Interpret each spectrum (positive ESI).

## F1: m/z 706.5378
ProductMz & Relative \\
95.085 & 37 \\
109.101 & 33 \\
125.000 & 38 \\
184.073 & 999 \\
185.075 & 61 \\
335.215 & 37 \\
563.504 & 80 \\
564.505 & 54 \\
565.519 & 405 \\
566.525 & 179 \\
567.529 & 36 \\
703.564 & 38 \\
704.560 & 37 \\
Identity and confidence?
Assigned ions: 565.519 C36H69O4+, 563.504 C36H67O4+, 184.073 C5H15NO4P+. Level 4: C38H77NO8P+. Retention time: 7.5 min.

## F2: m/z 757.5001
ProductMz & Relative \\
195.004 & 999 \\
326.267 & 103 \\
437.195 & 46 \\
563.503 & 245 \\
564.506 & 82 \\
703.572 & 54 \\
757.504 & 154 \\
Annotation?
Main product ions: 437.195 C19H34O9P+, 195.004 C3H9NaO6P+. C39H75NaO10P+; most likely C39H75O10P as [M+Na]+. No structure assigned. Confidence 0.95. Retention time: 7.9 min.

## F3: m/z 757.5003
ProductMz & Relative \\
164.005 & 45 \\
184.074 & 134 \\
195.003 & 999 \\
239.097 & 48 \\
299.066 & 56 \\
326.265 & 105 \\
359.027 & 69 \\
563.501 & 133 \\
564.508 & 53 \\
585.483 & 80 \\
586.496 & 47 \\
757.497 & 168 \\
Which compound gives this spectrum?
Main product ions: 563.501 C34H68NaO4+, 299.066 C11H17NaO6P+, 195.003 C3H9NaO6P+. C39H75NaO10P+; most likely C39H75O10P as [M+Na]+. No structure assigned. Likely class: Glycerophospholipids. Confidence 0.96. Retention time: 7.7 min.

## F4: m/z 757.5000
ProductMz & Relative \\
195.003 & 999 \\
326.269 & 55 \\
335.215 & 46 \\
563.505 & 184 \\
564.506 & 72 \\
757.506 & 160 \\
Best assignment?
Assigned ions: 563.505 C36H67O4+, 195.003 C3H9NaO6P+. C39H75NaO10P+; most likely C39H75O10P as [M+Na]+. No structure assigned. Confidence 0.99. Retention time: 7.9 min.

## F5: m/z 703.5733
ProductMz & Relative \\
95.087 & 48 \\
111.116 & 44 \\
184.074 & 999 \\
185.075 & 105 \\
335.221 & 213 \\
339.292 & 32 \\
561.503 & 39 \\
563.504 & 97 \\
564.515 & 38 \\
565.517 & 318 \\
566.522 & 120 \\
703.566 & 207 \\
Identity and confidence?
Peaks explained: 184.074 C5H15NO4P+, 111.116 C8H15+. sphingomyelin; SM 34:1;O2; C39H79N2O6P; [M+H]+. Sum composition; the individual chains are not resolved. Retention time: 7.7 min.

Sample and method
Source: Escherichia coli
Mass spectrometer: impact HD
Run details: extract: methanol-water (4:1)
Study: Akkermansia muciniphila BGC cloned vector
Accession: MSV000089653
